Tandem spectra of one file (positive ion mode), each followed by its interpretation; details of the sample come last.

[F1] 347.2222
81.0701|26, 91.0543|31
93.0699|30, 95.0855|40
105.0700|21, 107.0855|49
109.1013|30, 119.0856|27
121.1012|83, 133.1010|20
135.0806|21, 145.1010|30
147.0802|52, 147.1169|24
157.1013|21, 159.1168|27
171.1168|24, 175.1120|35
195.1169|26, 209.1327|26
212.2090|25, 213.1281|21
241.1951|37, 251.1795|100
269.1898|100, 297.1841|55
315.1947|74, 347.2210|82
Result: Ion C21H31O4+, likely [M+H]+ of C21H30O4; structure open. Estimated probability 0.85. Retention time: 9.9 min.

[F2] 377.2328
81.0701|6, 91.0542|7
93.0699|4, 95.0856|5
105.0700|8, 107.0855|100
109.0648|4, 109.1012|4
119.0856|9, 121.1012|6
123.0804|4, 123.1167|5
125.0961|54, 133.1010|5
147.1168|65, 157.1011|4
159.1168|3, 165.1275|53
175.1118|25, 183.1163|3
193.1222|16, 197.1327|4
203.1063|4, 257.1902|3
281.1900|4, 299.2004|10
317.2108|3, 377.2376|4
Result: Composition C22H33O5+; not identified further. Estimated probability 1.00. Retention time: 9.8 min.

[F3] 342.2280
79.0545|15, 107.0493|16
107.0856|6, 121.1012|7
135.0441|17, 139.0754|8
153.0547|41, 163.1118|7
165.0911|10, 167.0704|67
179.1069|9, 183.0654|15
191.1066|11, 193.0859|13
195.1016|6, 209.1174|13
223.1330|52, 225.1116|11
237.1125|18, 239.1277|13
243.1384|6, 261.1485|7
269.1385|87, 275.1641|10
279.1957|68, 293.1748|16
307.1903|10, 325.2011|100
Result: Ion C18H32NO5+, likely [M+NH4]+ of C18H28O5; structure open. Estimated probability 0.96. Retention time: 9.9 min.

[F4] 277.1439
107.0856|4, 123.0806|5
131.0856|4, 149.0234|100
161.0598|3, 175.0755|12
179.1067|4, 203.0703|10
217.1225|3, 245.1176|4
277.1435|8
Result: Composition C16H21O4+; not identified further. Estimated probability 1.00. Retention time: 9.3 min.

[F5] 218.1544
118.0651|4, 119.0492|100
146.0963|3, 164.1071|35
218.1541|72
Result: Ion C14H20NO+, likely [M+H]+ of C14H19NO; structure open. Likely class: Benzene and substituted derivatives. Estimated probability 0.98. Retention time: 9.4 min.

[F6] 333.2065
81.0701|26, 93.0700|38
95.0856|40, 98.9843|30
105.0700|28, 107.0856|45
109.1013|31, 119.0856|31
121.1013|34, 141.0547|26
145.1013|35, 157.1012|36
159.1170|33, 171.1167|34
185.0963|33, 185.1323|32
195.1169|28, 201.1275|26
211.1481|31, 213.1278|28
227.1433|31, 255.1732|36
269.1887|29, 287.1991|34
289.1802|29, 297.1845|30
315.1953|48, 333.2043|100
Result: Composition C20H29O4+; not identified further. Estimated probability 1.00. Retention time: 9.5 min.

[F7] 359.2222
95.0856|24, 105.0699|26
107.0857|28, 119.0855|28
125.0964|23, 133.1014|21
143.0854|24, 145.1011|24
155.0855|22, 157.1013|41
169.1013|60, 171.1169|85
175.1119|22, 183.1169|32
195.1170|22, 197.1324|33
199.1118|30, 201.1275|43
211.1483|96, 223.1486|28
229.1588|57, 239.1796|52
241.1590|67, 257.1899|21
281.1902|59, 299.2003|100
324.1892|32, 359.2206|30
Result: Composition C22H31O4+; not identified further. Estimated probability 1.00. Retention time: 9.4 min.

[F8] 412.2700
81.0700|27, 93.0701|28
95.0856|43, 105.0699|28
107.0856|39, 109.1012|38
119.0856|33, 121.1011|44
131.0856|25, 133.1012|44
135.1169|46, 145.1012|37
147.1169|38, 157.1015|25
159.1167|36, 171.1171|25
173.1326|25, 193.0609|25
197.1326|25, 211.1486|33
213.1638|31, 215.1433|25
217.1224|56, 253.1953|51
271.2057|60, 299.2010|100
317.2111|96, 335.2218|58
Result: Ion C22H38NO6+, likely [M+NH4]+ of C22H34O6; structure open. Likely class: Prenol lipids. Estimated probability 1.00. Retention time: 9.9 min.

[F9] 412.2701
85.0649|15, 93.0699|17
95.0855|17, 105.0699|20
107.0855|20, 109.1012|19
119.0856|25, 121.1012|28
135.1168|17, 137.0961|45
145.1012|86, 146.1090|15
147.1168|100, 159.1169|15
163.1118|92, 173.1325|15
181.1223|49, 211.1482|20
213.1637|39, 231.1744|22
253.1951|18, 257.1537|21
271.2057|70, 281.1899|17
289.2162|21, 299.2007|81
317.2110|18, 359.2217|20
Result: Ion C22H38NO6+, likely [M+NH4]+ of C22H34O6; structure open. Estimated probability 0.99. Retention time: 9.6 min.

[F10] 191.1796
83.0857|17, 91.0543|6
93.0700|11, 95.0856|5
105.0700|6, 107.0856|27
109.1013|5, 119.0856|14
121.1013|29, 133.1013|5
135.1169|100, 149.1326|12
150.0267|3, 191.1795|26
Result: Composition C14H23+; not identified further. Estimated probability 1.00. Retention time: 9.4 min.

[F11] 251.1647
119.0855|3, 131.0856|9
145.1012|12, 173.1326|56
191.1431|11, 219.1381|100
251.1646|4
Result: Composition C15H23O3+; not identified further. Estimated probability 1.00. Retention time: 9.6 min.

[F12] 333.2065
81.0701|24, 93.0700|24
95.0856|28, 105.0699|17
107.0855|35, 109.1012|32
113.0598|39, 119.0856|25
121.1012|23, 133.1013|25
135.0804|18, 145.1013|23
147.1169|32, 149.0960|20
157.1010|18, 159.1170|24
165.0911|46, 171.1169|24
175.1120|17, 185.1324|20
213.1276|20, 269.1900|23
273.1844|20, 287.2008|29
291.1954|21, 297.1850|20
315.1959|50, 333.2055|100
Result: Composition C20H29O4+; not identified further. Estimated probability 1.00. Retention time: 9.6 min.

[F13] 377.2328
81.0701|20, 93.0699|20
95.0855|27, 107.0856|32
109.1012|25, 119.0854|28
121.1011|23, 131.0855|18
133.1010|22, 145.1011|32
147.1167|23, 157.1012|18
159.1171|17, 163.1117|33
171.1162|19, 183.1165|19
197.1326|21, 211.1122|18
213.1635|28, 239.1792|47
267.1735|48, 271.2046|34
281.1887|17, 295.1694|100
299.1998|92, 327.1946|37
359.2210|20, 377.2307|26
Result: Ion C22H33O5+, likely [M+H]+ of C22H32O5; structure open. Likely class: Prenol lipids. Estimated probability 0.91. Retention time: 9.6 min.
Ranked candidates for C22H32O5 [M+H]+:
- C=C1CC23CC1CCC2C1(C)CC(O)CC(C)(C(=O)OC)C1C3C(=O)OC: 26%
- C=C1CC23CC1(O)CCC2C1(C)CCCC(C)(C(=O)OC)C1C3C(=O)OC: 13%
- C=C1CC23CC1CCC2C1(C)CCC(O)C(C)(C(=O)OC)C1C3C(=O)OC: 12%
- C=C1CC23CC1C(O)CC2C1(C)CCCC(C)(C(=O)OC)C1C3C(=O)OC: 5%
- something else: 44%

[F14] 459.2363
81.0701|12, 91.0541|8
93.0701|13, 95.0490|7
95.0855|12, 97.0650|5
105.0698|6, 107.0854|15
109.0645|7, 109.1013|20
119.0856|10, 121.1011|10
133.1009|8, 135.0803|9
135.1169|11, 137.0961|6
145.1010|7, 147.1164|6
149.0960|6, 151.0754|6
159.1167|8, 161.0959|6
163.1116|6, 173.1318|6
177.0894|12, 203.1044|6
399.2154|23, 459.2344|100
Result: Ion C24H36NaO7+, likely [M+Na]+ of C24H36O7; structure open. Likely class: Prenol lipids. Estimated probability 0.94. Retention time: 9.9 min.

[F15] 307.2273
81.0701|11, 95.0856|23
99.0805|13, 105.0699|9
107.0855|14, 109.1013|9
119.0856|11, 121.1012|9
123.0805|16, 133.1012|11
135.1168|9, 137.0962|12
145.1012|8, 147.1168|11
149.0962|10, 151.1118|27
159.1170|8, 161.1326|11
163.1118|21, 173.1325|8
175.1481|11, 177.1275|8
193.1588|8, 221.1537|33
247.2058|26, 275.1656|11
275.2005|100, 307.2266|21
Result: Composition C19H31O3+; not identified further. Estimated probability 1.00. Retention time: 9.9 min.

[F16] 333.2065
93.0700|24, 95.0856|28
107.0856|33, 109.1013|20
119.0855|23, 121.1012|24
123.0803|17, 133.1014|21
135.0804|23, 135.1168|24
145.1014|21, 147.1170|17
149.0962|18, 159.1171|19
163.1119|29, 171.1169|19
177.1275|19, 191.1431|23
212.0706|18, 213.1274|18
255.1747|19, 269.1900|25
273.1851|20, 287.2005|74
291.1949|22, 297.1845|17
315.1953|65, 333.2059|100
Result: Ion C20H29O4+, likely [M+H]+ of C20H28O4; structure open. Estimated probability 0.83. Retention time: 9.8 min.

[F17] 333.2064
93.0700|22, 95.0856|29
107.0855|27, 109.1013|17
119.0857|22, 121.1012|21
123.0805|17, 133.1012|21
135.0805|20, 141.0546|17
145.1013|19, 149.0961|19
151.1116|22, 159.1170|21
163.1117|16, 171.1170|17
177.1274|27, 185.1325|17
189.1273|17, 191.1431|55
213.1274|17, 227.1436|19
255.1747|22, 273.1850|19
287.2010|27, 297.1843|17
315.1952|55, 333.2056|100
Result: Composition C20H29O4+; not identified further. Estimated probability 1.00. Retention time: 9.2 min.

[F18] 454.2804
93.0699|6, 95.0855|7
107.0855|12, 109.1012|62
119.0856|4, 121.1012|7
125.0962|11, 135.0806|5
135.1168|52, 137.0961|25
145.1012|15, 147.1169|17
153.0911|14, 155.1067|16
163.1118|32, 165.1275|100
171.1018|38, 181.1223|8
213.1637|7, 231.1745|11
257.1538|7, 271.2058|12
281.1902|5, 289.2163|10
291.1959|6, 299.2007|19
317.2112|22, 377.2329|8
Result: Ion C24H40NO7+, likely [M+NH4]+ of C24H36O7; structure open. Estimated probability 0.98. Retention time: 9.9 min.

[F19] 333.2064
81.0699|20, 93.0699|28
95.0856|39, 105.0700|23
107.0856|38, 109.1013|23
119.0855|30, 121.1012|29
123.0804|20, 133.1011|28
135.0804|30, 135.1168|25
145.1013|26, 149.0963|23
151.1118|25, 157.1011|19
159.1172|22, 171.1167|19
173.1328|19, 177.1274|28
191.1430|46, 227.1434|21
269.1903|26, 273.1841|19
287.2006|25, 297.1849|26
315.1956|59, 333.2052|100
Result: Composition C20H29O4+; not identified further. Estimated probability 1.00. Retention time: 9.1 min.

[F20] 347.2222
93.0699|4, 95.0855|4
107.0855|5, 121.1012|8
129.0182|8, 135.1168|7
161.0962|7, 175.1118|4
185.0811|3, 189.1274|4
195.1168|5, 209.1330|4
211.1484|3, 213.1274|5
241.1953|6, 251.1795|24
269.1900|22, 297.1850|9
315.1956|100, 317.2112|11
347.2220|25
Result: Ion C21H31O4+, likely [M+H]+ of C21H30O4; structure open. Estimated probability 0.95. Retention time: 9.6 min.

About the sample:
Source given for the study: environmental samples
Mass spectrometer: Q Exactive
Preparation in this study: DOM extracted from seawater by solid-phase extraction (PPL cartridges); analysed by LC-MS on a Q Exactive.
Sample: material: coral reef seawater dissolved organic matter; setting: coral reef; extract: solid-phase extraction (PPL); method: Q Exactive LC-MS
Study: DOM - Curacao Coral Reef
Repository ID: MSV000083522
